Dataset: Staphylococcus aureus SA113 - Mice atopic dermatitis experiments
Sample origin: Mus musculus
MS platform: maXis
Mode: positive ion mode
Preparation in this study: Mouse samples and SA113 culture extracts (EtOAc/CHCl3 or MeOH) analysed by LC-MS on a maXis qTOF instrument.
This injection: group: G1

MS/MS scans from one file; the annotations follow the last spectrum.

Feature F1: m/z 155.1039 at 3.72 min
93.0707:12[C7H9+ (loss of C2H6O2)] 95.0841:22[C7H11+ (loss of C2H4O2)] 98.0749:9 99.0469:9 101.0586:15[C5H9O2+ (loss of C4H6)] 109.1018:39[C8H13+ (loss of CH2O2)] 113.0999:5 114.9214:2 119.0664:6 119.0838:10 137.0950:25[C9H13O+ (loss of H2O)] 155.1072:100[precursor]
Feature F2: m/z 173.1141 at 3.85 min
85.0247:3 93.0674:3 95.0861:11[C7H11+ (loss of C2H6O3)] 96.0884:2 98.0609:3 99.0783:2 100.0476:2 109.1025:8[C8H13+ (loss of CH2O2 + H2O)] 110.0947:3 113.0588:2 119.0860:4[C9H11+ (loss of 3 H2O)] 137.0965:9[C9H13O+ (loss of 2 H2O)] 138.1027:2 149.1118:2 150.0164:1 155.1058:100[C9H15O2+ (loss of H2O)] 156.1091:12 166.1282:1 173.1174:6[precursor]
Feature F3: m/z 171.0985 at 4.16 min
81.0699:2[C6H9+ (loss of C3H6O3)] 83.0476:1 85.0659:3[C5H9O+ (loss of C4H6O2)] 91.0509:1 93.0374:1 93.0700:2[C7H9+ (loss of C2H6O3)] 95.1291:1 97.0606:1 97.1012:3[C7H13+ (loss of C2H2O3)] 99.0435:20[C5H7O2+ (loss of C4H8O)] 101.0239:13[C4H5O3+ (loss of C5H10)] 102.0220:1 107.0539:1 107.0834:14 109.0698:1 109.0905:1 109.1090:1 111.0415:16 111.0800:1[C7H11O+ (loss of C2H4O2)] 113.0577:1 117.0670:2 125.0604:2[C7H9O2+ (loss of C2H6O)] 125.0948:6[C8H13O+ (loss of CH2O2)] 126.1005:1 127.0327:1 131.9330:1 135.0636:1 135.0821:3[C9H11O+ (loss of 2 H2O)] 143.0999:1 147.9785:1 153.0909:4[C9H13O2+ (loss of H2O)] 154.0996:1 158.0453:1 171.1019:100[precursor]
Feature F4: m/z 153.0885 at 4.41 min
93.0715:25[C7H9+ (loss of C2H4O2)] 107.0852:37[C8H11+ (loss of CH2O2)] 111.0798:39[C7H11O+ (loss of C2H2O)] 115.0505:14 125.0552:9 125.0911:33 135.0854:30 153.0912:100[precursor]
Feature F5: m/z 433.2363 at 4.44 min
97.1011:5[C7H13+] 107.0845:2 125.0976:10[C8H13O+] 141.0882:2 153.0928:2 155.0716:2 171.1006:10[C9H15O3+] 171.1367:2 173.0818:4[C8H13O4+] 189.1151:9 190.1105:2 199.1241:2 217.1392:4 227.1272:64[C12H19O4+] 228.1282:6 231.1247:4[C11H19O5+] 235.1161:2 239.1713:2 241.1471:3 245.0803:2 245.1381:100[C12H21O5+ (loss of C9H16O4)] 246.1424:11 247.1488:6 259.1521:2 261.1082:3 265.1874:3 266.1902:2 279.1778:2 351.2087:2 375.1495:2 397.2242:16[C21H33O7+ (loss of 2 H2O)] 398.2346:3 414.2201:2 415.2327:71[C21H35O8+ (loss of H2O)] 416.2338:11 417.2272:3
Feature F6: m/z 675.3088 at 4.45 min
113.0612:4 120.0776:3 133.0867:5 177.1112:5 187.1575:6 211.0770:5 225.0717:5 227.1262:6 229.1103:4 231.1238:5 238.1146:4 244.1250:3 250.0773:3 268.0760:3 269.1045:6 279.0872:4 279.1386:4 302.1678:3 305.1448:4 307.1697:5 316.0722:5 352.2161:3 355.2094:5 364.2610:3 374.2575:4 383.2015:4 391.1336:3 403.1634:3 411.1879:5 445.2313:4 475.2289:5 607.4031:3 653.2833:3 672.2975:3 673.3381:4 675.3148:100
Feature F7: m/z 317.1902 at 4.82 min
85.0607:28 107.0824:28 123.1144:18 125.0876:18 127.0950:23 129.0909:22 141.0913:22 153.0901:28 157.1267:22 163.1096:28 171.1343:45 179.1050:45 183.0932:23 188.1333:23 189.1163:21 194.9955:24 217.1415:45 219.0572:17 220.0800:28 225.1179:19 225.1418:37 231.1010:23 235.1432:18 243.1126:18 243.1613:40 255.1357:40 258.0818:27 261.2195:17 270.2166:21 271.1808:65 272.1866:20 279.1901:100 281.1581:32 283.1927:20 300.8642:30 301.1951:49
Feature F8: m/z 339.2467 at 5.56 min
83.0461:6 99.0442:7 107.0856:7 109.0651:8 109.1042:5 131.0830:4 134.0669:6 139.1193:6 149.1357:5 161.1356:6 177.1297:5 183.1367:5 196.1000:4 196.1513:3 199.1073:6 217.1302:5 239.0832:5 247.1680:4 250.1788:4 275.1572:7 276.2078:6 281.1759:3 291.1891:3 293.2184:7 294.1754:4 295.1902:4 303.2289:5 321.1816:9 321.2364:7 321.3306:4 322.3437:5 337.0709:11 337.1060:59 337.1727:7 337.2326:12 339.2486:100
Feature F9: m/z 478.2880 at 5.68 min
137.1068:8 141.0532:8 157.0873:11[C8H13O3+] 157.1092:11 161.1009:15 173.1200:10 191.1327:8 194.1160:10 218.1668:8 225.1419:8 232.9901:10 235.1698:12[C15H23O2+] 237.1429:8 252.1276:11 265.1047:8 267.1591:18[C15H23O4+] 278.1830:8 282.2805:10[C18H36NO+ (loss of C5H9O6P)] 283.0710:13 289.1746:9 291.2151:8 306.2829:18[C20H36NO+ (loss of C3H9O6P)] 309.1942:10 323.1829:12 337.2718:42[C21H37O3+ (loss of C2H8NO4P)] 338.2777:15 339.2787:8 417.2416:20[C21H38O6P+ (loss of C2H7NO)] 423.3517:11 445.2922:9 460.2776:54 461.2897:13 462.3241:11 475.2552:8 476.2952:22 478.2914:100[precursor]

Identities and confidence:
F1 (155.1039): Likely formula C9H14O2 ([M+H]+, ion C9H15O2+). Class: Lactones. Estimated probability 0.95.
Possible structures for C9H14O2 [M+H]+ (probability): Octahydrocoumarin, trans-(-)-, O=C1CCC2CCCCC2O1, p=0.33; 5-pent-1-enyloxolan-2-one, CCCC=CC1CCC(=O)O1, p=0.18; 5-(3-methylbut-1-enyl)oxolan-2-one, CC(C)C=CC1CCC(=O)O1, p=0.05; 5-(2,2-dimethylcyclopropyl)oxolan-2-one, CC1(C)CC1C1CCC(=O)O1, p=0.03; none of these, p=0.41
F2 (173.1141): Likely formula C9H16O3 ([M+H]+, ion C9H17O3+). Estimated probability 0.99.
Possible structures for C9H16O3 [M+H]+ (probability): Hexacyclonate, O=C(O)CC1(CO)CCCCC1, p=0.25; 6-(2-hydroxybutyl)oxan-2-one, CCC(O)CC1CCCC(=O)O1, p=0.09; FA 9:1+1O, O=CCCCCCCCC(=O)O, p=0.08; 8-oxo-nonanoic acid, CC(=O)CCCCCCC(=O)O, p=0.07; none of these, p=0.51
F3 (171.0985): Likely formula C9H14O3 ([M+H]+, ion C9H15O3+). Estimated probability 0.92.
F4 (153.0885): Composition C9H13O2+; not identified further. Possibly formed in the source.
F5 (433.2363): Ion formula probably C21H37O9+.
F6 (675.3088): Unknown.
F7 (317.1902): Unassigned.
F8 (339.2467): No annotation.
F9 (478.2880): LPE 18:2, C23H44NO7P, [M+H]+; lysophosphatidylethanolamine by its class-specific fragments.
